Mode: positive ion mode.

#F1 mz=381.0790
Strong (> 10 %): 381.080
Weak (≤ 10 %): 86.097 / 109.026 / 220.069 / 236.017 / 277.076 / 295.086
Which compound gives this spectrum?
No annotation. Retention 16 s.

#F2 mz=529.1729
Strong (> 10 %): 277.089 [C9H18NaO8+] / 367.121 [C12H24NaO11+] / 529.174 [C18H34NaO16+ precursor]
Weak (≤ 10 %): 145.133 / 159.028 / 205.069 [C6H14NaO6+] / 223.066 / 265.077 / 275.074 [C9H16NaO8+] / 347.095 [C12H20NaO10+]
What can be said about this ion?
Composition C18H34NaO16+; not identified further. Likely class: Fatty Acyls. (p = 0.91). Retention 17 s.

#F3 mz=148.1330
Strong (> 10 %): 60.081 [C3H10N+ (loss of C4H8O2)] / 84.081 [C5H10N+ (loss of C2H8O2)] / 148.133 [C7H18NO2+ precursor]
Weak (≤ 10 %): 61.084 / 84.044 / 85.084 / 87.044 / 88.047 / 89.060 / 130.086
Identity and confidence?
Composition C7H18NO2+; not identified further. (p = 0.95). Retention 18 s.
Chance of each structure for C7H18NO2 [M]+: 2,2-dimethoxyethyl(trimethyl)azanium, COC(C[N+](C)(C)C)OC, p=10%; 2,4-dihydroxybutyl(trimethyl)azanium, C[N+](C)(C)CC(O)CCO, p=9%; 2-(2-hydroxyethoxy)ethyl-trimethylazanium, C[N+](C)(C)CCOCCO, p=5%; CC(O)C(O)C[N+](C)(C)C (in silico), p=4%; not listed, p=72%

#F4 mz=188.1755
Strong (> 10 %): 72.081 [C4H10N+] / 86.096 [C5H12N+] / 100.076 [C5H10NO+ (*CCCNC(C)=O)] / 114.091 [C6H12NO+ (*CCCCNC(C)=O)] / 117.102 [C5H13N2O+ (loss of C4H9N)] / 171.149 [C9H19N2O+ (loss of NH3)] / 188.176 [C9H22N3O+ precursor]
Weak (≤ 10 %): 58.066 [C3H8N+] / 84.081 [C5H10N+] / 112.112 [C7H14N+ (loss of C2H8N2O)]
Identity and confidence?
Best structure, with high confidence: N8-Acetylspermidine, CC(=O)NCCCCNCCCN (C9H21N3O, [M+H]+). Likely class: Carboximidic acids and derivatives. (p = 0.93). Retention 18 s.
Chance of each structure for C9H21N3O [M+H]+: N8-Acetylspermidine, CC(=O)NCCCCNCCCN, p=93%; not listed, p=7%

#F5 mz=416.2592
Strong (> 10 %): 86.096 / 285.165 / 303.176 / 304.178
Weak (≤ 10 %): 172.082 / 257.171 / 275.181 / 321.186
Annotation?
Unassigned. Retention 20 s.

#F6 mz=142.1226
Strong (> 10 %): 57.034 [C3H5O+ (loss of C5H11N)] / 69.070 [C5H9+ (loss of C3H7NO)] / 74.060 [C3H8NO+ (loss of C5H8)] / 86.060 [C4H8NO+ (loss of C4H8)] / 86.096 [C5H12N+ (loss of C3H4O)] / 119.019 / 123.055 / 142.123 [C8H16NO+ precursor]
Weak (≤ 10 %): 81.045 / 84.081 [C5H10N+ (loss of C3H6O)]
Best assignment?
Composition C8H16NO+; not identified further. (p = 0.99). Retention 21 s.

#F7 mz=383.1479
Strong (> 10 %): 81.034 [C5H5O+] / 104.053 [C4H10NS+] / 168.065 [C8H10NO3+] / 182.064 [C9H12NOS+] / 212.074 / 216.087 [C9H14NO5+] / 221.095 [C8H17N2O3S+] / 299.105 [C13H19N2O4S+ (loss of CH8O4)] / 329.116 [C14H21N2O5S+ (loss of 3 H2O)] / 347.127 [C14H23N2O6S+ (loss of 2 H2O)]
Best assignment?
Likely formula C14H26N2O8S ([M+H]+, ion C14H27N2O8S+). Likely class: Carboxylic acids and derivatives. (p = 0.96). Retention 22 s.
Chance of each structure for C14H26N2O8S [M+H]+: CSCCC(NCC(=O)C(O)C(O)C(O)CO)C(=O)NC(C)C(=O)O (in silico), p=9%; CSCCC(NC(=O)C(C)NCC(=O)C(O)C(O)C(O)CO)C(=O)O (in silico), p=3%; not listed, p=88%

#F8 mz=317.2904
Strong (> 10 %): 86.096 [C5H12N+] / 142.123 [C8H16NO+] / 159.149 [C8H19N2O+]
Weak (≤ 10 %): 84.081 [C5H10N+] / 129.102 [C6H13N2O+] / 130.086 [C6H12NO2+] / 137.046 / 143.118 [C7H15N2O+] / 147.113 [C6H15N2O2+] / 160.153
Best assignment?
Composition C16H37N4O2+; not identified further. (p = 0.99). Retention 23 s.

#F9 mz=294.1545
Strong (> 10 %): 72.081 [C4H10N+] / 84.081 [C5H10N+] / 86.096 [C5H12N+] / 120.081 [C8H10N+] / 129.102 / 132.102 [C6H14NO2+] / 176.110 / 230.139 [C11H20NO4+ (loss of CH2O2 + H2O)] / 258.133 [C12H20NO5+ (loss of 2 H2O)] / 276.144 [C12H22NO6+ (loss of H2O)]
Which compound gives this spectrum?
Likely formula C12H23NO7 ([M+H]+, ion C12H24NO7+). Likely class: Carboxylic acids and derivatives. (p = 0.91). Retention 25 s.
Chance of each structure for C12H23NO7 [M+H]+: CC(C)CC(NC(C=O)C(O)C(O)C(O)CO)C(=O)O, p=7%; CC(C)CC(NCC(=O)C(O)C(O)C(O)CO)C(=O)O, p=6%; not listed, p=87%

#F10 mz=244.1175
Strong (> 10 %): 84.081 [C5H10N+] / 86.096 [C5H12N+] / 100.076 [C5H10NO+] / 112.076 [C6H10NO+] / 114.091 [C6H12NO+] / 127.050 / 185.165 / 208.097 [C11H14NO3+ (loss of 2 H2O)] / 226.107 [C11H16NO4+ (loss of H2O)] / 244.118 [C11H18NO5+ precursor]
Which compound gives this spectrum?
Tentative composition C11H18NO5+. (p = 0.63). Retention 26 s.

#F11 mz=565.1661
Strong (> 10 %): 81.034 [C5H5O+] / 136.062 [C5H6N5+] / 332.075
Weak (≤ 10 %): 216.088 [C10H10N5O+]
Best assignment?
Likely formula C20H25N10O8P ([M+H]+, ion C20H26N10O8P+). Likely class: Purine nucleotides. (p = 0.98). Retention 30 s.
Chance of each structure for C20H25N10O8P [M+H]+: dApdA, Nc1ncnc2c1ncn2C1CC(O)C(COP(=O)(O)OC2CC(n3cnc4c(N)ncnc43)OC2CO)O1, p=26%; Nc1ncnc2c1ncn2C1CC(O)C(COP(=O)(O)OCC2OC(n3cnc4c(N)ncnc43)CC2O)O1, p=19%; not listed, p=55%

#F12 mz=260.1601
Strong (> 10 %): 84.044 [C4H6NO+] / 84.081 [C5H10N+] / 86.096 [C5H12N+] / 101.071 [C4H9N2O+] / 129.102 [C6H13N2O+] / 132.102 [C6H14NO2+] / 143.118 [C7H15N2O+] / 147.113 [C6H15N2O2+] / 197.128 [C10H17N2O2+ (loss of CH5NO2)] / 242.150 [C11H20N3O3+ (loss of H2O)]
Which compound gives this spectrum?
Likely formula C11H21N3O4 ([M+H]+, ion C11H22N3O4+). Likely class: Carboxylic acids and derivatives. (p = 0.94). Retention 31 s.
Chance of each structure for C11H21N3O4 [M+H]+: Gly-Ile-Ala, CCC(C)C(NC(=O)CN)C(=O)NC(C)C(=O)O, p=9%; Gly-Ala-Ile, CCC(C)C(NC(=O)C(C)NC(=O)CN)C(=O)O, p=6%; Ala-Gly-Ile, CCC(C)C(NC(=O)CNC(=O)C(C)N)C(=O)O, p=4%; Gly-Leu-Ala, CC(C)CC(NC(=O)CN)C(=O)NC(C)C(=O)O, p=3%; not listed, p=78%

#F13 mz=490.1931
Strong (> 10 %): 85.028 [C4H5O2+] / 86.096 [C5H12N+] / 97.028 [C5H5O2+] / 116.071 [C5H10NO2+] / 120.081 [C8H10N+] / 166.086 [C9H12NO2+] / 244.096 [C14H14NO3+] / 264.122 [C14H18NO4+] / 292.117 [C15H18NO5+] / 310.128 [C15H20NO6+]
Best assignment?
Likely formula C21H31NO12 ([M+H]+, ion C21H32NO12+). (p = 0.97). Retention 32 s.
Chance of each structure for C21H31NO12 [M+H]+: O=C(O)C(Cc1ccccc1)NCC1(O)OCC(O)C(OC2OC(CO)C(O)C(O)C2O)C1O, p=19%; O=C(O)C(Cc1ccccc1)NCC1(O)OC(CO)C(OC2OC(CO)C(O)C(O)C2O)C1O (in silico), p=5%; not listed, p=76%

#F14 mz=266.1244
Strong (> 10 %): 120.081 [C8H10N+] / 150.077 [C6H8N5+] / 166.086 [C9H12NO2+]
Weak (≤ 10 %): 100.076 [C5H10NO+] / 117.055 [C5H9O3+] / 121.084 / 266.124 [C11H16N5O3+ precursor]
What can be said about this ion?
Likely formula C11H15N5O3 ([M+H]+, ion C11H16N5O3+). (p = 0.96). Retention 32 s.
Chance of each structure for C11H15N5O3 [M+H]+: N6-Methyl-deoxyadenosine, CNc1ncnc2c1ncn2C1CC(O)C(CO)O1, p=14%; not listed, p=86%

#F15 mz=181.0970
Strong (> 10 %): 84.081 [C5H10N+ (loss of C4H3NO2)] / 86.096 / 110.096 [C7H12N+ (loss of C2HNO2)] / 138.091 [C8H12NO+ (loss of HNCO)]
Weak (≤ 10 %): 70.065 [C4H8N+] / 93.070 [C7H9+ (loss of C2H4N2O2)] / 129.102 / 136.076 [C8H10NO+ (loss of CH3NO)] / 164.070 [C9H10NO2+ (loss of NH3)] / 181.097 [C9H13N2O2+ precursor]
Which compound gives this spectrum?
Composition C9H13N2O2+; not identified further. (p = 1.00). Retention 37 s.

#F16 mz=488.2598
Strong (> 10 %): 70.065 [C4H8N+] / 86.096 [C5H12N+] / 212.128 [C11H18NO3+] / 213.123 [C10H17N2O3+] / 230.139 [C11H20NO4+] / 250.191 [C14H24N3O+] / 261.160 [C15H21N2O2+] / 309.180 [C16H25N2O4+] / 404.218 [C21H30N3O5+ (loss of CH8O4)] / 452.239 [C22H34N3O7+ (loss of 2 H2O)]
Identity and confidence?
Likely formula C22H37N3O9 ([M+H]+, ion C22H38N3O9+). (p = 0.96). Retention 40 s.
Chance of each structure for C22H37N3O9 [M+H]+: CC(C)CC(NCC(=O)C(O)C(O)C(O)CO)C(=O)N1CCCC1C(=O)N1CCCC1C(=O)O (in silico), p=12%; CCC(C)C(NCC(=O)C(O)C(O)C(O)CO)C(=O)N1CCCC1C(=O)N1CCCC1C(=O)O (in silico), p=4%; not listed, p=84%

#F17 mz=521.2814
Strong (> 10 %): 86.096 [C5H12N+] / 164.107 [C10H14NO+] / 194.117 [C11H16NO2+] / 212.128 [C11H18NO3+] / 230.139 [C11H20NO4+] / 277.190 [C16H25N2O2+] / 305.185 / 307.201 [C17H27N2O3+] / 335.196 / 437.239
Identity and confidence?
Likely formula C22H40N4O10 ([M+H]+, ion C22H41N4O10+). Likely class: Carboxylic acids and derivatives. (p = 0.91). Retention 40 s.

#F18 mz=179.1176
Strong (> 10 %): 84.081 [C5H10N+ (loss of C5H5NO)] / 86.096 [C5H12N+ (loss of C5H3NO)] / 179.118 [C10H15N2O+ precursor]
Weak (≤ 10 %): 69.070 [C5H9+] / 70.065 [C4H8N+] / 107.049 [C7H7O+ (loss of C3H8N2)] / 116.071 / 123.044 / 129.102 [C6H13N2O+ (loss of C4H2)] / 163.123
Annotation?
Composition C10H15N2O+; not identified further. (p = 0.99). Retention 41 s.

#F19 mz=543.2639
Strong (> 10 %): 70.065 [C4H8N+] / 86.097 [C5H12N+] / 129.102 [C6H13N2O+] / 155.043 [C4H8N2NaO3+] / 159.113 [C7H15N2O2+] / 187.108 [C8H15N2O3+] / 270.131 / 406.195 [C18H29N3NaO6+] / 423.221 / 543.263 [C22H40N4NaO10+ precursor]
Best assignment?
Likely formula C22H40N4O10 ([M+Na]+, ion C22H40N4NaO10+). Likely class: Carboxylic acids and derivatives. (p = 0.96). Retention 42 s.

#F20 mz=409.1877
Strong (> 10 %): 146.060 [C9H8NO+] / 166.072 / 188.071 [C11H10NO2+] / 205.097 [C11H13N2O2+]
Weak (≤ 10 %): 84.081 [C5H10N+] / 116.071 [C5H10NO2+] / 120.081 [C8H10N+] / 129.102 [C6H13N2O+] / 136.076 [C8H10NO+] / 189.074
Identity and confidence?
Composition C22H25N4O4+; not identified further. Likely class: Indoles and derivatives. (p = 0.99). Retention 43 s.
Chance of each structure for C11H12N2O2 [2M+H]+: Tryptophan, NC(Cc1c[nH]c2ccccc12)C(=O)O, p=30%; not listed, p=70%

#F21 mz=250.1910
Strong (> 10 %): 70.065 [C4H8N+] / 86.096 [C5H12N+] / 103.123 [C5H15N2+] / 120.081 [C8H10N+] / 138.053 / 154.084 / 250.191 [C14H24N3O+ precursor]
Weak (≤ 10 %): 72.081 [C4H10N+] / 84.081 [C5H10N+] / 233.165 [C14H21N2O+ (loss of NH3)]
What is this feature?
Composition C14H24N3O+; not identified further. Likely class: Carboxylic acids and derivatives. (p = 1.00) Co-elutes with F16, which gives this ion as a fragment: possibly formed in the source. Retention 43 s.

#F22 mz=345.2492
Strong (> 10 %): 70.065 [C4H8N+] / 72.081 [C4H10N+] / 84.081 [C5H10N+] / 86.096 [C5H12N+] / 116.071 [C5H10NO2+] / 118.086 [C5H12NO2+] / 129.102 [C6H13N2O+] / 136.076 [C8H10NO+] / 183.113 [C9H15N2O2+] / 201.123 [C9H17N2O3+]
Which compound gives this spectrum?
Likely formula C16H32N4O4 ([M+H]+, ion C16H33N4O4+). (p = 0.91). Retention 45 s.

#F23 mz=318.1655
Strong (> 10 %): 84.044 [C4H6NO+] / 86.096 [C5H12N+] / 102.055 [C4H8NO2+] / 124.039 [C6H6NO2+] / 132.102 [C6H14NO2+] / 141.066 [C6H9N2O2+] / 159.076 [C6H11N2O3+] / 173.128 [C8H17N2O2+] / 187.071 [C7H11N2O4+] / 261.130
Identity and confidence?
Likely formula C13H23N3O6 ([M+H]+, ion C13H24N3O6+). (p = 0.98). Retention 45 s.

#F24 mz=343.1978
Strong (> 10 %): 70.065 [C4H8N+] / 84.081 [C5H10N+] / 86.096 [C5H12N+] / 89.060 [C4H9O2+] / 103.123 [C5H15N2+] / 116.071 [C5H10NO2+] / 229.155 [C11H21N2O3+] / 239.138 [C12H19N2O3+] / 267.134 [C13H19N2O4+ (loss of C2H8N2O)] / 309.143
Best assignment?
Likely formula C15H26N4O5 ([M+H]+, ion C15H27N4O5+). (p = 0.90). Retention 49 s.

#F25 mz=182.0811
Strong (> 10 %): 84.081 [C5H10N+ (loss of C4H2O3)] / 108.044 [C6H6NO+ (loss of C3H6O2)] / 113.964 / 131.974 / 136.076 [C8H10NO+ (loss of CH2O2)] / 141.959 / 159.969 / 164.071 [C9H10NO2+ (loss of H2O)]
Weak (≤ 10 %): 164.107 / 176.981
Which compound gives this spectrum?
Likely formula C9H11NO3 ([M+H]+, ion C9H12NO3+). (p = 0.93). Retention 51 s.
Chance of each structure for C9H11NO3 [M+H]+: Tyrosine, NC(Cc1ccc(O)cc1)C(=O)O, p=20%; 2-amino-3-(6-oxocyclohexa-2,4-dien-1-yl)propanoic acid, NC(CC1C=CC=CC1=O)C(=O)O, p=7%; 2-amino-3-(3-oxocyclohexa-1,5-dien-1-yl)propanoic acid, NC(CC1=CC(=O)CC=C1)C(=O)O, p=4%; not listed, p=69%

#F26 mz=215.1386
Strong (> 10 %): 70.065 [C4H8N+] / 86.096 [C5H12N+] / 88.039 [C3H6NO2+] / 169.134 [C9H17N2O+ (loss of CH2O2)] / 215.139 [C10H19N2O3+ precursor]
Weak (≤ 10 %): 72.081 [C4H10N+] / 84.081 [C5H10N+] / 84.960 / 116.071 [C5H10NO2+ (loss of C5H9NO)] / 144.102 [C7H14NO2+ (loss of C3H5NO)]
What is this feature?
Composition C10H19N2O3+; not identified further. Likely class: Carboxylic acids and derivatives. (p = 1.00). Retention 52 s.

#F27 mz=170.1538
Strong (> 10 %): 57.070 [C4H9+] / 69.070 [C5H9+] / 84.081 [C5H10N+ (loss of C5H10O)] / 85.065 [C5H9O+ (loss of C5H11N)] / 86.096 [C5H12N+ (loss of C5H8O)] / 102.091 [C5H12NO+ (loss of C5H8)] / 114.091 [C6H12NO+ (loss of C4H8)] / 151.087 / 152.090 / 170.154 [C10H20NO+ precursor]
Annotation?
Composition C10H20NO+; not identified further. (p = 1.00). Retention 54 s.

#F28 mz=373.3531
Strong (> 10 %): 86.096 [C5H12N+] / 170.154 [C10H20NO+] / 187.180 [C10H23N2O+]
Weak (≤ 10 %): 70.065 [C4H8N+] / 84.081 / 116.071 / 129.102 / 147.113 / 188.184 / 230.138
Annotation?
Composition C20H45N4O2+; not identified further. (p = 0.99). Retention 55 s.

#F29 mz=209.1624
Strong (> 10 %): 59.050 [C3H7O+] / 70.065 [C4H8N+] / 72.081 [C4H10N+] / 84.044 [C4H6NO+] / 84.081 [C5H10N+] / 86.096 [C5H12N+] / 89.060 / 129.102 [C6H13N2O+ (loss of C4H9Na)] / 163.028 / 209.163 [C10H22N2NaO+ precursor]
Annotation?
Likely formula C10H22N2O ([M+Na]+, ion C10H22N2NaO+). Likely class: Carboximidic acids and derivatives. Another ion of the same compound would help confirm this. (p = 0.93). Retention 56 s.

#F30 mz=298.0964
Strong (> 10 %): 87.044 / 89.060 / 103.039 / 136.062 [C5H6N5+]
Weak (≤ 10 %): 61.011 [C2H5S+] / 86.096 / 131.070 / 133.086 / 253.128 / 298.096 [C11H16N5O3S+ precursor]
What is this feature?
Formula C11H15N5O3S, ion [M+H]+. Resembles 5'-methylthioadenosine (CSCC1OC(n2cnc3c(N)ncnc32)C(O)C1O) but not peak for peak; possibly an isomer. (Nucleosides, nucleotides, and analogues > 5-deoxyribonucleosides). Retention 56 s.

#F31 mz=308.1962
Strong (> 10 %): 86.096 [C5H12N+] / 128.107 [C7H14NO+] / 136.076 [C8H10NO+] / 145.134 [C7H17N2O+] / 308.196 [C16H26N3O3+ precursor]
Weak (≤ 10 %): 70.065 [C4H8N+] / 84.081 [C5H10N+] / 120.081 [C8H10N+] / 129.102 [C6H13N2O+] / 147.044 [C9H7O2+]
What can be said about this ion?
Composition C16H26N3O3+; not identified further. Likely class: Carboxylic acids and derivatives. (p = 0.97). Retention 58 s.

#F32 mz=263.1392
Strong (> 10 %): 70.065 [C4H8N+] / 86.096 [C5H12N+] / 104.053 / 116.071 [C5H10NO2+] / 120.081 [C8H10N+] / 263.139 [C14H19N2O3+ precursor]
Weak (≤ 10 %): 56.050 [C3H6N+] / 150.058 / 188.071
Identity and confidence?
Tentative composition C14H19N2O3+. Possibly formed in the source. (p = 0.88). Retention 59 s.

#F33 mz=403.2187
Strong (> 10 %): 70.065 [C4H8N+] / 72.081 [C4H10N+] / 84.081 [C5H10N+] / 86.096 [C5H12N+] / 89.060 [C4H9O2+] / 103.039 [C4H7O3+] / 129.102 [C6H13N2O+] / 187.071 [C7H11N2O4+] / 201.087 [C8H13N2O4+] / 217.155 [C10H21N2O3+]
What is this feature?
Likely formula C17H30N4O7 ([M+H]+, ion C17H31N4O7+). Likely class: Polypeptides. (p = 0.93). Retention 61 s.

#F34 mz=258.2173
Strong (> 10 %): 86.096 [C5H12N+] / 103.123 [C5H15N2+] / 128.107 [C7H14NO+] / 258.217 [C13H28N3O2+ precursor]
Weak (≤ 10 %): 70.065 / 72.081 / 156.102 [C8H14NO2+] / 240.207
Best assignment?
Likely formula C13H27N3O2 ([M+H]+, ion C13H28N3O2+). Likely class: Carboxylic acids and derivatives. (p = 0.98). Retention 63 s.
Chance of each structure for C13H27N3O2 [M+H]+: CCC(C)C(NC(C)=O)C(=O)NCCCCCN (in silico), p=9%; CC(=O)NC(CC(C)C)C(=O)NCCCCCN (in silico), p=5%; not listed, p=86%

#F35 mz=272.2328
Strong (> 10 %): 100.076 [C5H10NO+] / 142.123 [C8H16NO+] / 156.138 [C9H18NO+] / 272.233 [C14H30N3O2+ precursor]
Weak (≤ 10 %): 70.065 [C4H8N+] / 72.081 [C4H10N+] / 84.081 / 86.096 [C5H12N+] / 255.206 [C14H27N2O2+ (loss of NH3)]
Which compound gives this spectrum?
Likely formula C14H29N3O2 ([M+H]+, ion C14H30N3O2+). (p = 0.91). Retention 64 s.

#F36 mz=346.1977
Strong (> 10 %): 70.065 [C4H8N+] / 72.081 [C4H10N+] / 86.097 [C5H12N+] / 102.055 [C4H8NO2+] / 145.134 [C7H17N2O+] / 183.113 [C9H15N2O2+] / 187.087 [C11H11N2O+] / 199.180 [C11H23N2O+] / 201.123 [C9H17N2O3+] / 229.118 [C10H17N2O4+]
Annotation?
Likely formula C15H27N3O6 ([M+H]+, ion C15H28N3O6+). (p = 0.97). Retention 65 s.

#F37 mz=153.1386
Strong (> 10 %): 80.050 [C5H6N+ (loss of C4H11N)] / 84.081 [C5H10N+ (loss of C4H7N)] / 86.097 [C5H12N+ (loss of C4H5N)] / 136.112 [C9H14N+ (loss of NH3)] / 153.139 [C9H17N2+ precursor]
Weak (≤ 10 %): 69.070 / 108.081 / 137.116
Annotation?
Composition C9H17N2+; not identified further. (p = 1.00). Retention 66 s.

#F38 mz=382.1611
Strong (> 10 %): 60.045 [C2H6NO+] / 86.097 [C5H12N+] / 120.081 [C8H10N+] / 126.055 [C6H8NO2+] / 154.050 [C7H8NO3+] / 166.086 [C9H12NO2+] / 171.076 [C7H11N2O3+] / 189.087 [C7H13N2O4+] / 217.082 [C8H13N2O5+] / 237.123 [C12H17N2O3+]
Which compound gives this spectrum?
Likely formula C17H23N3O7 ([M+H]+, ion C17H24N3O7+). (p = 0.99). Retention 67 s.
Chance of each structure for C17H23N3O7 [M+H]+: Ser-Glu-Phe, NC(CO)C(=O)NC(CCC(=O)O)C(=O)NC(Cc1ccccc1)C(=O)O, p=48%; not listed, p=52%

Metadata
Organism or sample type: Homo sapiens
Instrument: Q Exactive
Study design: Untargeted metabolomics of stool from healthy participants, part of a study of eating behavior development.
Extract: ethanol-water (9:1)
Method: C18 RP-UHPLC, Q Exactive, positive mode
Material: stool
Clinical group: healthy
Title: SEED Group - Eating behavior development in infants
Keywords: Metabolomics
